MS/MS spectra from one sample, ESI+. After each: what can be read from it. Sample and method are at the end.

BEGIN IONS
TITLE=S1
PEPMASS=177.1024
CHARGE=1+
146.0831 999 C9H10N2+•
159.0923 259 C10H11N2+
145.0746 255
177.1040 239 C10H13N2O+ precursor
147.0884 206
131.0595 116 C8H7N2+
134.0608 97 C8H8NO+
118.0660 94 C8H8N+
161.1117 93
158.0855 89
130.0635 87
132.0949 81
149.0688 75
92.0474 73
135.0548 68 C7H7N2O+
109.0393 65 C5H5N2O+
104.0515 64
160.0972 63
149.0129 61
120.0599 59
121.0772 56
149.1043 53
108.0718 51
133.0781 51
143.0780 50
159.1308 50
110.0716 49
124.1044 49
END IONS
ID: Likely formula C10H12N2O ([M+H]+, ion C10H13N2O+). Estimated probability 0.97. RT = 156 s

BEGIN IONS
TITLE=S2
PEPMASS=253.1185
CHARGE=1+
161.0704 999 C9H9N2O+
196.0965 858 C10H14NO3+
175.0854 697 C10H11N2O+
189.1021 533 C11H13N2O+
217.0957 426 C12H13N2O2+
253.1174 372 C12H17N2O4+ precursor
168.1009 345 C9H14NO2+
147.0901 342
235.1064 323 C12H15N2O3+
133.0736 245
148.0671 205
172.0756 200 C11H10NO+
207.1127 197 C11H15N2O2+
82.0646 191 C5H8N+
179.1190 188 C10H15N2O+
167.0691 181 C9H11O3+
138.0547 175 C7H8NO2+
171.0936 171
162.0772 168 C6H12NO4+
108.0412 158
205.0997 158
145.0761 155 C9H9N2+
163.1267 152
190.0739 151 C10H10N2O2+•
165.1054 147
144.0807 143 C10H10N+
122.0559 140
136.0715 138
END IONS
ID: The ion is C12H17N2O4+. Estimated probability 0.98. RT = 157 s

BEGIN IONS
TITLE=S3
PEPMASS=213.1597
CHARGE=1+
138.1159 999
195.1486 809 C11H19N2O+
109.0752 639 C6H9N2+
147.0925 545 C9H11N2+
165.1023 505 C9H13N2O+
137.1080 350 C8H13N2+
151.1212 350
122.0817 332
140.0735 322
177.1395 302 C11H17N2+
141.0763 296
112.0758 290 C6H10NO+
213.1584 283 C11H21N2O2+ precursor
148.0965 273
164.1299 273 C10H16N2+•
166.1065 266
165.1396 217 C10H17N2+
139.1211 200
108.0667 192
135.0930 185
139.0812 179
95.0669 175
170.0894 172
93.0594 164
94.0674 158
167.1110 158
154.0853 153 C8H12NO2+
151.0817 145
END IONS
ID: Likely formula C11H20N2O2 ([M+H]+, ion C11H21N2O2+). Class: Azoles. Estimated probability 0.93. RT = 163 s

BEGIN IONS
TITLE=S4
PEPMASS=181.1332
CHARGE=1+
147.0912 999 C9H11N2+
148.0969 276
94.0652 202 C6H8N+
163.1224 195 C10H15N2+
133.0757 176 C8H9N2+
121.0746 173
124.0995 146
123.0925 139 C7H11N2+
109.0750 138 C6H9N2+
165.1020 123 C9H13N2O+
149.1059 110
135.0908 105 C8H11N2+
136.0999 85
132.0707 77
113.9648 75
145.0741 75
130.0659 71
137.1043 71
122.0842 67
96.0719 64
151.1443 60
150.1139 58
78.0336 57 C5H4N+
99.9715 55
151.1192 55
83.0692 53
163.1531 52
95.0604 51 C5H7N2+
END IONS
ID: Likely formula C10H16N2O ([M+H]+, ion C10H17N2O+). Estimated probability 0.96. RT = 165 s

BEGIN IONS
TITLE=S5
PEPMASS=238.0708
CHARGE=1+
192.0650 999 C10H10NO3+
164.0708 782 C9H10NO2+
147.0433 258 C9H7O2+
148.0405 193
136.0384 171 C7H6NO2+
146.0603 169 C9H8NO+
193.0682 155
179.1212 155
174.0549 154 C10H8NO2+
118.0640 129 C8H8N+
136.0780 115
165.0722 104
161.1023 100
96.0434 93 C5H6NO+
144.0787 87
177.1031 84
149.1114 81
109.0285 81 C6H5O2+
135.0912 81
221.1304 81
148.0783 75
147.0900 70
149.0458 70
126.0531 65
160.0792 63
186.1014 61
153.1382 59
159.0873 58
END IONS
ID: Likely formula C11H11NO5 ([M+H]+, ion C11H12NO5+). Estimated probability 0.94. RT = 169 s

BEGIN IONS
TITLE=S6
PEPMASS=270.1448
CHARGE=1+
135.0909 999 C8H11N2+
163.0870 911 C9H11N2O+
189.1014 453 C11H13N2O+
146.0957 277 C10H12N+
235.1092 258 C12H15N2O3+
175.0867 237 C10H11N2O+
270.1436 204 C12H20N3O4+ precursor
217.0955 198 C12H13N2O2+
253.1157 193
147.0922 177 C9H11N2+
191.0815 175 C10H11N2O2+
145.0742 173
162.0853 159
161.1084 156 C10H13N2+
107.0630 155
136.0942 130
161.0705 130 C9H9N2O+
164.0884 127
205.0961 124 C11H13N2O2+
206.1174 124
133.0751 122 C8H9N2+
225.1201 118
226.1343 117
159.0922 116 C10H11N2+
180.1188 116
120.0816 103 C8H10N+
149.0720 98 C8H9N2O+
193.0949 92
END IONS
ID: Likely formula C12H19N3O4 ([M+H]+, ion C12H20N3O4+). Estimated probability 0.84. RT = 191 s

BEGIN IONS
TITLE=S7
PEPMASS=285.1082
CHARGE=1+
180.0661 999 C9H10NO3+
208.0597 671 C10H10NO4+
147.0543 303 C8H7N2O+
164.0694 287 C9H10NO2+
222.0765 282 C11H12NO4+
207.0755 239 C10H11N2O3+
232.0591 234 C12H10NO4+
180.1006 220 C10H14NO2+
204.0612 214
108.0459 189
195.1454 179
152.0705 175 C8H10NO2+
250.0741 163
161.0698 143 C9H9N2O+
122.0583 139
181.0652 131
133.0760 130 C8H9N2+
178.0695 125 C6H12NO5+
193.1311 117
192.0664 111 C10H10NO3+
145.0766 110 C9H9N2+
134.0623 109
196.0624 105 C12H8N2O+•
209.0624 98
161.1080 96 C10H13N2+
148.0395 95 C8H6NO2+
154.0947 94
231.1473 93
END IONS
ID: The ion is C12H17N2O6+. Estimated probability 0.94. RT = 205 s

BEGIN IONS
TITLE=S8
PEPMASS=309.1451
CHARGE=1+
309.1451 999 C15H21N2O5+ precursor
291.1349 452 C15H19N2O4+
227.1173 328 C14H15N2O+
213.1009 259 C13H13N2O+
263.1378 257 C14H19N2O3+
219.1119 246 C12H15N2O2+
255.1124 243 C15H15N2O2+
137.1099 226
146.0836 208 C9H10N2+•
199.0879 199 C12H11N2O+
147.0900 182
237.1014 178 C15H13N2O+
248.1055 178 C14H16O4+•
217.0977 156 C12H13N2O2+
245.1282 153 C14H17N2O2+
190.0819 150
273.1266 145
201.1006 140 C12H13N2O+
173.1073 126 C11H13N2+
185.1056 125
189.1059 122
264.1263 114
231.1107 113
218.0983 110
172.0990 109 C11H12N2+•
292.1320 105
177.0952 101
253.1229 101
END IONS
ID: Likely formula C15H20N2O5 ([M+H]+, ion C15H21N2O5+). Estimated probability 0.79. RT = 209 s

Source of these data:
Organism or sample type: Solanum tuberosum
Acquired on: maXis Impact
Preparation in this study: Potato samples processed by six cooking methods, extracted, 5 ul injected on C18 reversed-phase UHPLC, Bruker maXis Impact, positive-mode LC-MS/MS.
Sample metadata: treatment: Chips; flesh color: Purple; material: potato tuber; strain: All Blue; method: C18 reversed-phase, positive polarity, maXis Impact
Title: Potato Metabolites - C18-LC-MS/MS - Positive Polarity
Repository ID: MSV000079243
